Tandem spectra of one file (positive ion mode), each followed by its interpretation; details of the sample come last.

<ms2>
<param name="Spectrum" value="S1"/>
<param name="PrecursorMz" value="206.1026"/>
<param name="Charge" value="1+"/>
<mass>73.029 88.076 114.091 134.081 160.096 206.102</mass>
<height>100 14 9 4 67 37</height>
<ann>"C3H5O2+" "C4H10NO+" "C6H12NO+ (loss of C2H4O4)" "C5H12NO3+ (loss of C3H4O2)" "C7H14NO3+ (loss of CH2O2)" "C8H16NO5+ (precursor)"</ann>
</ms2>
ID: Ion C8H16NO5+, likely [M+H]+ of C8H15NO5; structure open. RT = 1130 s.
Possible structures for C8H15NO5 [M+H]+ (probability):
- O=COCCN(CCO)CCOC=O (in silico), p=12%
- something else, p=88%

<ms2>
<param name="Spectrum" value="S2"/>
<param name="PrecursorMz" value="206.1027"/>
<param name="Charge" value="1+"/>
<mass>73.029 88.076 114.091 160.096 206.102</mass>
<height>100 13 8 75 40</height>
<ann>"C3H5O2+" "C4H10NO+" "C6H12NO+ (loss of C2H4O4)" "C7H14NO3+ (loss of CH2O2)" "C8H16NO5+ (precursor)"</ann>
</ms2>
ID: Ion C8H16NO5+, likely [M+H]+ of C8H15NO5; structure open. Class: Carboxylic acids and derivatives. RT = 1148 s.
Possible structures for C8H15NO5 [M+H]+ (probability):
- O=COCCN(CCO)CCOC=O (in silico), p=12%
- something else, p=88%

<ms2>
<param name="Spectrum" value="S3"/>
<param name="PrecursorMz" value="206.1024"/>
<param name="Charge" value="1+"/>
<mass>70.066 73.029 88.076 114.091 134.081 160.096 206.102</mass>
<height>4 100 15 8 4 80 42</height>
<ann>"C4H8N+" "C3H5O2+" "C4H10NO+" "C6H12NO+ (loss of C2H4O4)" "C5H12NO3+ (loss of C3H4O2)" "C7H14NO3+ (loss of CH2O2)" "C8H16NO5+ (precursor)"</ann>
</ms2>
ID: Ion C8H16NO5+, likely [M+H]+ of C8H15NO5; structure open. RT = 1134 s.
Possible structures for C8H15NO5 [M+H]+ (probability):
- O=COCCN(CCO)CCOC=O (in silico), p=12%
- something else, p=88%

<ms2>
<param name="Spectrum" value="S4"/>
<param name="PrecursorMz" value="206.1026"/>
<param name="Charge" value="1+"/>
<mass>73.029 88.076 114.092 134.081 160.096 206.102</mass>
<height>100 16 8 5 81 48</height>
<ann>"C3H5O2+" "C4H10NO+" "C6H12NO+ (loss of C2H4O4)" "C5H12NO3+ (loss of C3H4O2)" "C7H14NO3+ (loss of CH2O2)" "C8H16NO5+ (precursor)"</ann>
</ms2>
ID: Ion C8H16NO5+, likely [M+H]+ of C8H15NO5; structure open. RT = 1139 s.
Possible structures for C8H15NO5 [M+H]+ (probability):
- O=COCCN(CCO)CCOC=O (in silico), p=12%
- something else, p=88%

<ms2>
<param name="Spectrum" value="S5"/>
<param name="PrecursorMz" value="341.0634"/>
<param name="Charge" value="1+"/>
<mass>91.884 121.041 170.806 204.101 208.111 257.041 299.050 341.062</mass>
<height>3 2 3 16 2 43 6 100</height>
<ann>"" "" "" "" "" "C12H10NaO5+ (loss of C4H4O2)" "C14H12NaO6+ (loss of C2H2O)" "C16H14NaO7+ (precursor)"</ann>
</ms2>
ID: Ion C16H14NaO7+, likely [M+Na]+ of C16H14O7; structure open. Another ion of the same compound would help confirm this. RT = 1133 s

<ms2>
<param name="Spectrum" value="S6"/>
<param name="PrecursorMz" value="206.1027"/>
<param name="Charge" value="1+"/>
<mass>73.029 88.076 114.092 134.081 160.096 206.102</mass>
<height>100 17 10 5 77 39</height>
<ann>"C3H5O2+" "C4H10NO+" "C6H12NO+ (loss of C2H4O4)" "C5H12NO3+ (loss of C3H4O2)" "C7H14NO3+ (loss of CH2O2)" "C8H16NO5+ (precursor)"</ann>
</ms2>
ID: Ion C8H16NO5+, likely [M+H]+ of C8H15NO5; structure open. RT = 1140 s.
Possible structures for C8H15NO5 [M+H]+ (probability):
- O=COCCN(CCO)CCOC=O (in silico), p=12%
- something else, p=88%

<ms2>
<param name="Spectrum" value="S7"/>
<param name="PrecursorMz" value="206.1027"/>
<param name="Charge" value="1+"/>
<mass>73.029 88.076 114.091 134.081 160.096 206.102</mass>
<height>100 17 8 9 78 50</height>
<ann>"C3H5O2+" "C4H10NO+" "C6H12NO+ (loss of C2H4O4)" "C5H12NO3+ (loss of C3H4O2)" "C7H14NO3+ (loss of CH2O2)" "C8H16NO5+ (precursor)"</ann>
</ms2>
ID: Ion C8H16NO5+, likely [M+H]+ of C8H15NO5; structure open. Class: Carboxylic acids and derivatives. RT = 1143 s.
Possible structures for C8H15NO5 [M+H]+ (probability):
- O=COCCN(CCO)CCOC=O (in silico), p=12%
- something else, p=88%

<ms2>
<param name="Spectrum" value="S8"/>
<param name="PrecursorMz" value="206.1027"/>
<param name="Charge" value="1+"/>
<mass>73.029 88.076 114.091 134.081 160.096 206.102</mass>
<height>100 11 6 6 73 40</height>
<ann>"C3H5O2+" "C4H10NO+" "C6H12NO+ (loss of C2H4O4)" "C5H12NO3+ (loss of C3H4O2)" "C7H14NO3+ (loss of CH2O2)" "C8H16NO5+ (precursor)"</ann>
</ms2>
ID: Ion C8H16NO5+, likely [M+H]+ of C8H15NO5; structure open. Class: Carboxylic acids and derivatives. RT = 1144 s.
Possible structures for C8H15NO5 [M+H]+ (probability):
- O=COCCN(CCO)CCOC=O (in silico), p=12%
- something else, p=88%

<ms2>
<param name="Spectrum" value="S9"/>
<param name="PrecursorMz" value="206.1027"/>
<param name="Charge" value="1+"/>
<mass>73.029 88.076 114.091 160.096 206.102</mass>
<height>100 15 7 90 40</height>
<ann>"C3H5O2+" "C4H10NO+" "C6H12NO+ (loss of C2H4O4)" "C7H14NO3+ (loss of CH2O2)" "C8H16NO5+ (precursor)"</ann>
</ms2>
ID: Ion C8H16NO5+, likely [M+H]+ of C8H15NO5; structure open. Class: Carboxylic acids and derivatives. RT = 1153 s.
Possible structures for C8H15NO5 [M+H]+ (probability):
- O=COCCN(CCO)CCOC=O (in silico), p=12%
- something else, p=88%

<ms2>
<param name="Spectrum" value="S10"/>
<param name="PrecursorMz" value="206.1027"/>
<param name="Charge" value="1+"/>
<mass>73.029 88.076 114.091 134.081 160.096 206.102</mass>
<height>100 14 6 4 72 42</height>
<ann>"C3H5O2+" "C4H10NO+" "C6H12NO+ (loss of C2H4O4)" "C5H12NO3+ (loss of C3H4O2)" "C7H14NO3+ (loss of CH2O2)" "C8H16NO5+ (precursor)"</ann>
</ms2>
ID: Ion C8H16NO5+, likely [M+H]+ of C8H15NO5; structure open. Class: Carboxylic acids and derivatives. RT = 1146 s.
Possible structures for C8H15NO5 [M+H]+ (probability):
- O=COCCN(CCO)CCOC=O (in silico), p=12%
- something else, p=88%

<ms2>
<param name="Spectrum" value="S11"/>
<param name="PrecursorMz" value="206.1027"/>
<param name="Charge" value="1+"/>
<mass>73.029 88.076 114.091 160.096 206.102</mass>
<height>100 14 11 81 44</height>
<ann>"C3H5O2+" "C4H10NO+" "C6H12NO+ (loss of C2H4O4)" "C7H14NO3+ (loss of CH2O2)" "C8H16NO5+ (precursor)"</ann>
</ms2>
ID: Ion C8H16NO5+, likely [M+H]+ of C8H15NO5; structure open. Class: Carboxylic acids and derivatives. RT = 1121 s.
Possible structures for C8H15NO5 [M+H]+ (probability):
- O=COCCN(CCO)CCOC=O (in silico), p=12%
- something else, p=88%

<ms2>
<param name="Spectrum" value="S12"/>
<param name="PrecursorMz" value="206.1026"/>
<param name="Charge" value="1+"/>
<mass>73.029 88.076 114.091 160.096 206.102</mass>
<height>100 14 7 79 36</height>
<ann>"C3H5O2+" "C4H10NO+" "C6H12NO+ (loss of C2H4O4)" "C7H14NO3+ (loss of CH2O2)" "C8H16NO5+ (precursor)"</ann>
</ms2>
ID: Ion C8H16NO5+, likely [M+H]+ of C8H15NO5; structure open. Class: Carboxylic acids and derivatives. RT = 1141 s.
Possible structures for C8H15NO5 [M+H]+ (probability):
- O=COCCN(CCO)CCOC=O (in silico), p=12%
- something else, p=88%

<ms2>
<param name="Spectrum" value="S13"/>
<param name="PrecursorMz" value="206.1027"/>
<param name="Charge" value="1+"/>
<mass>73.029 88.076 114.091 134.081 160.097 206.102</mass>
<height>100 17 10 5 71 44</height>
<ann>"C3H5O2+" "C4H10NO+" "C6H12NO+ (loss of C2H4O4)" "C5H12NO3+ (loss of C3H4O2)" "C7H14NO3+ (loss of CH2O2)" "C8H16NO5+ (precursor)"</ann>
</ms2>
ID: Ion C8H16NO5+, likely [M+H]+ of C8H15NO5; structure open. RT = 1151 s.
Possible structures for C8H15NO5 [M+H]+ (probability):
- O=COCCN(CCO)CCOC=O (in silico), p=12%
- something else, p=88%

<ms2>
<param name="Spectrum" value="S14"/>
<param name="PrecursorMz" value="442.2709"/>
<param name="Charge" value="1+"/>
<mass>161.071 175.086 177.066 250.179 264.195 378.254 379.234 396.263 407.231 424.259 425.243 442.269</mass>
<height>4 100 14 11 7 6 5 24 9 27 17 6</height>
<ann>"C9H9N2O+" "C10H11N2O+" "C9H9N2O2+" "C15H24NO2+" "C16H26NO2+" "C24H32N3O+ (loss of CH2O2 + H2O)" "C24H31N2O2+ (loss of CH5NO2)" "C24H34N3O2+ (loss of CH2O2)" "C25H31N2O3+ (loss of H2O + NH3)" "C25H34N3O3+ (loss of H2O)" "C25H33N2O4+ (loss of NH3)" "C25H36N3O4+ (precursor)"</ann>
</ms2>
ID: The ion is C25H36N3O4+. RT = 1153 s

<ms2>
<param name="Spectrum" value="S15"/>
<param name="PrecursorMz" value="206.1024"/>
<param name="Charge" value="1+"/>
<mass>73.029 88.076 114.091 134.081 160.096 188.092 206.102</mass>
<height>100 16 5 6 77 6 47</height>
<ann>"C3H5O2+" "C4H10NO+" "C6H12NO+ (loss of C2H4O4)" "C5H12NO3+ (loss of C3H4O2)" "C7H14NO3+ (loss of CH2O2)" "C8H14NO4+ (loss of H2O)" "C8H16NO5+ (precursor)"</ann>
</ms2>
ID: Ion C8H16NO5+, likely [M+H]+ of C8H15NO5; structure open. Class: Carboxylic acids and derivatives. RT = 1128 s.
Possible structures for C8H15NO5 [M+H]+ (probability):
- O=COCCN(CCO)CCOC=O (in silico), p=12%
- something else, p=88%

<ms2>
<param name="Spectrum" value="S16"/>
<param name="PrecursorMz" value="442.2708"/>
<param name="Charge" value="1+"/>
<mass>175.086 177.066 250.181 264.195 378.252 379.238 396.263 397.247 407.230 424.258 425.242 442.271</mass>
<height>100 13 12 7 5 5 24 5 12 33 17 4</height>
<ann>"C10H11N2O+" "C9H9N2O2+" "C15H24NO2+" "C16H26NO2+" "C24H32N3O+ (loss of CH2O2 + H2O)" "C24H31N2O2+ (loss of CH5NO2)" "C24H34N3O2+ (loss of CH2O2)" "C24H33N2O3+ (loss of CH3NO)" "C25H31N2O3+ (loss of H2O + NH3)" "C25H34N3O3+ (loss of H2O)" "C25H33N2O4+ (loss of NH3)" "C25H36N3O4+ (precursor)"</ann>
</ms2>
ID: The ion is C25H36N3O4+. RT = 1154 s

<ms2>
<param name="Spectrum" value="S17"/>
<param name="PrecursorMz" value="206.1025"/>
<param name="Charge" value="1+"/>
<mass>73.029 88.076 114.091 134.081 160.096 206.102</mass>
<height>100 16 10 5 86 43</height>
<ann>"C3H5O2+" "C4H10NO+" "C6H12NO+ (loss of C2H4O4)" "C5H12NO3+ (loss of C3H4O2)" "C7H14NO3+ (loss of CH2O2)" "C8H16NO5+ (precursor)"</ann>
</ms2>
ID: Ion C8H16NO5+, likely [M+H]+ of C8H15NO5; structure open. Class: Carboxylic acids and derivatives. RT = 1136 s.
Possible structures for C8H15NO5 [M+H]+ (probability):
- O=COCCN(CCO)CCOC=O (in silico), p=12%
- something else, p=88%

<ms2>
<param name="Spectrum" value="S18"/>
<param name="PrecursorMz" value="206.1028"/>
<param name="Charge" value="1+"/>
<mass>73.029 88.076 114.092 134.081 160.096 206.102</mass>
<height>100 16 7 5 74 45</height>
<ann>"C3H5O2+" "C4H10NO+" "C6H12NO+ (loss of C2H4O4)" "C5H12NO3+ (loss of C3H4O2)" "C7H14NO3+ (loss of CH2O2)" "C8H16NO5+ (precursor)"</ann>
</ms2>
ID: Ion C8H16NO5+, likely [M+H]+ of C8H15NO5; structure open. Class: Carboxylic acids and derivatives. RT = 1150 s.
Possible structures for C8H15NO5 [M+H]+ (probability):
- O=COCCN(CCO)CCOC=O (in silico), p=12%
- something else, p=88%

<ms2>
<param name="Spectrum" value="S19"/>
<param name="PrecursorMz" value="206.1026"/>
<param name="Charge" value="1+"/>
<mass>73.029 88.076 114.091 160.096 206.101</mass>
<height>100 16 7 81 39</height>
<ann>"C3H5O2+" "C4H10NO+" "C6H12NO+ (loss of C2H4O4)" "C7H14NO3+ (loss of CH2O2)" "C8H16NO5+ (precursor)"</ann>
</ms2>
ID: Ion C8H16NO5+, likely [M+H]+ of C8H15NO5; structure open. Class: Carboxylic acids and derivatives. RT = 1133 s.
Possible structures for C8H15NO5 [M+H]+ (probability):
- O=COCCN(CCO)CCOC=O (in silico), p=12%
- something else, p=88%

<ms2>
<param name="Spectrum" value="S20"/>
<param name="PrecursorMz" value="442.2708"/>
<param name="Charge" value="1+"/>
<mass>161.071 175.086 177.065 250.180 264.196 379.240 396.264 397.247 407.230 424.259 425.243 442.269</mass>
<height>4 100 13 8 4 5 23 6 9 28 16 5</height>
<ann>"C9H9N2O+" "C10H11N2O+" "C9H9N2O2+" "C15H24NO2+" "C16H26NO2+" "C24H31N2O2+ (loss of CH5NO2)" "C24H34N3O2+ (loss of CH2O2)" "C24H33N2O3+ (loss of CH3NO)" "C25H31N2O3+ (loss of H2O + NH3)" "C25H34N3O3+ (loss of H2O)" "C25H33N2O4+ (loss of NH3)" "C25H36N3O4+ (precursor)"</ann>
</ms2>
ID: The ion is C25H36N3O4+. RT = 1151 s

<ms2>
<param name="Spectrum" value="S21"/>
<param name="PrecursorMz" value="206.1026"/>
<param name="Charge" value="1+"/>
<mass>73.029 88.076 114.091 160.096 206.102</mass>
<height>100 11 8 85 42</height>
<ann>"C3H5O2+" "C4H10NO+" "C6H12NO+ (loss of C2H4O4)" "C7H14NO3+ (loss of CH2O2)" "C8H16NO5+ (precursor)"</ann>
</ms2>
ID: Ion C8H16NO5+, likely [M+H]+ of C8H15NO5; structure open. Class: Carboxylic acids and derivatives. RT = 1122 s.
Possible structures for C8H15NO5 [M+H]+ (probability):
- O=COCCN(CCO)CCOC=O (in silico), p=12%
- something else, p=88%

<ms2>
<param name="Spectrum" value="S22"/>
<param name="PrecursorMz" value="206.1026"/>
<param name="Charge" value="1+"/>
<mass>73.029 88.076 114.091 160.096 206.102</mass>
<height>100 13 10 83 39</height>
<ann>"C3H5O2+" "C4H10NO+" "C6H12NO+ (loss of C2H4O4)" "C7H14NO3+ (loss of CH2O2)" "C8H16NO5+ (precursor)"</ann>
</ms2>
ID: Ion C8H16NO5+, likely [M+H]+ of C8H15NO5; structure open. RT = 1132 s.
Possible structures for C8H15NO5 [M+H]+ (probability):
- O=COCCN(CCO)CCOC=O (in silico), p=12%
- something else, p=88%

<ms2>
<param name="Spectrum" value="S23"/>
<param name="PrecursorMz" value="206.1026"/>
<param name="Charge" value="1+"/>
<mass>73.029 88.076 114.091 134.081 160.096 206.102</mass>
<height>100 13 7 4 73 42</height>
<ann>"C3H5O2+" "C4H10NO+" "C6H12NO+ (loss of C2H4O4)" "C5H12NO3+ (loss of C3H4O2)" "C7H14NO3+ (loss of CH2O2)" "C8H16NO5+ (precursor)"</ann>
</ms2>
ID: Ion C8H16NO5+, likely [M+H]+ of C8H15NO5; structure open. Class: Carboxylic acids and derivatives. RT = 1123 s.
Possible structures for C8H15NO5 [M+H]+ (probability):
- O=COCCN(CCO)CCOC=O (in silico), p=12%
- something else, p=88%

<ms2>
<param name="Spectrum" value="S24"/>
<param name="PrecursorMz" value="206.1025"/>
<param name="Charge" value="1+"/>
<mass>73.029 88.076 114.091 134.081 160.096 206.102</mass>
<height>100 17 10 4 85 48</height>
<ann>"C3H5O2+" "C4H10NO+" "C6H12NO+ (loss of C2H4O4)" "C5H12NO3+ (loss of C3H4O2)" "C7H14NO3+ (loss of CH2O2)" "C8H16NO5+ (precursor)"</ann>
</ms2>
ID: Ion C8H16NO5+, likely [M+H]+ of C8H15NO5; structure open. Class: Carboxylic acids and derivatives. RT = 1126 s.
Possible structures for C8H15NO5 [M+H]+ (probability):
- O=COCCN(CCO)CCOC=O (in silico), p=12%
- something else, p=88%

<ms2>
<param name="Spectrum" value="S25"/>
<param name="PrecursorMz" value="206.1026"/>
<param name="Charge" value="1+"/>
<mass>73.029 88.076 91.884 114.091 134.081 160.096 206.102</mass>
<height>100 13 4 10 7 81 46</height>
<ann>"C3H5O2+" "C4H10NO+" "" "C6H12NO+ (loss of C2H4O4)" "C5H12NO3+ (loss of C3H4O2)" "C7H14NO3+ (loss of CH2O2)" "C8H16NO5+ (precursor)"</ann>
</ms2>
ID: Ion C8H16NO5+, likely [M+H]+ of C8H15NO5; structure open. Class: Carboxylic acids and derivatives. RT = 1125 s.
Possible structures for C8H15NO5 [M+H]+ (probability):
- O=COCCN(CCO)CCOC=O (in silico), p=12%
- something else, p=88%

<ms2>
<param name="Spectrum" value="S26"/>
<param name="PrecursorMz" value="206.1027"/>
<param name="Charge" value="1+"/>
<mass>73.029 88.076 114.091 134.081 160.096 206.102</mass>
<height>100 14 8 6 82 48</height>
<ann>"C3H5O2+" "C4H10NO+" "C6H12NO+ (loss of C2H4O4)" "C5H12NO3+ (loss of C3H4O2)" "C7H14NO3+ (loss of CH2O2)" "C8H16NO5+ (precursor)"</ann>
</ms2>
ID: Ion C8H16NO5+, likely [M+H]+ of C8H15NO5; structure open. Class: Carboxylic acids and derivatives. RT = 1147 s.
Possible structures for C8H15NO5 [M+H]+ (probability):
- O=COCCN(CCO)CCOC=O (in silico), p=12%
- something else, p=88%

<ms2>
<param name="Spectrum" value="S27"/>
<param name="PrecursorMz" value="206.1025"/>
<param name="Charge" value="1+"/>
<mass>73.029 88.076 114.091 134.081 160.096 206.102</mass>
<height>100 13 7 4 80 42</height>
<ann>"C3H5O2+" "C4H10NO+" "C6H12NO+ (loss of C2H4O4)" "C5H12NO3+ (loss of C3H4O2)" "C7H14NO3+ (loss of CH2O2)" "C8H16NO5+ (precursor)"</ann>
</ms2>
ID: Ion C8H16NO5+, likely [M+H]+ of C8H15NO5; structure open. RT = 1137 s.
Possible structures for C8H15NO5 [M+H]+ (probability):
- O=COCCN(CCO)CCOC=O (in silico), p=12%
- something else, p=88%

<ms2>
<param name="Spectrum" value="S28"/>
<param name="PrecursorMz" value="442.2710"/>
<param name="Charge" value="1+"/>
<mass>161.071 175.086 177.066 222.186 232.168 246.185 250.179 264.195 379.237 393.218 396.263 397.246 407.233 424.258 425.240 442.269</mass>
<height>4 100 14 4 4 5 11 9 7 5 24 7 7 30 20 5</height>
<ann>"C9H9N2O+" "C10H11N2O+" "C9H9N2O2+" "C14H24NO+" "C15H22NO+" "C16H24NO+" "C15H24NO2+" "C16H26NO2+" "C24H31N2O2+ (loss of CH5NO2)" "C24H29N2O3+ (loss of CH7NO)" "C24H34N3O2+ (loss of CH2O2)" "C24H33N2O3+ (loss of CH3NO)" "C25H31N2O3+ (loss of H2O + NH3)" "C25H34N3O3+ (loss of H2O)" "C25H33N2O4+ (loss of NH3)" "C25H36N3O4+ (precursor)"</ann>
</ms2>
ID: The ion is C25H36N3O4+. RT = 1150 s

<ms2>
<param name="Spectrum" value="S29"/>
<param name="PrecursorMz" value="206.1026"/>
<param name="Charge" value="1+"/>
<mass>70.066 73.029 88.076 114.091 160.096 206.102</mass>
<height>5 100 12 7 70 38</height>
<ann>"C4H8N+" "C3H5O2+" "C4H10NO+" "C6H12NO+ (loss of C2H4O4)" "C7H14NO3+ (loss of CH2O2)" "C8H16NO5+ (precursor)"</ann>
</ms2>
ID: Ion C8H16NO5+, likely [M+H]+ of C8H15NO5; structure open. Class: Carboxylic acids and derivatives. RT = 1129 s.
Possible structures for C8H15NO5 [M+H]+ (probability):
- O=COCCN(CCO)CCOC=O (in silico), p=12%
- something else, p=88%

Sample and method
Source: Streptomyces coelicolor
Instrument: Diones UltiMate 3000
Preparation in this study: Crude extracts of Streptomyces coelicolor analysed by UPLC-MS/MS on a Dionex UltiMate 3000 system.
Dataset: Streptomyces data August 2019
Keywords: Streptomyces
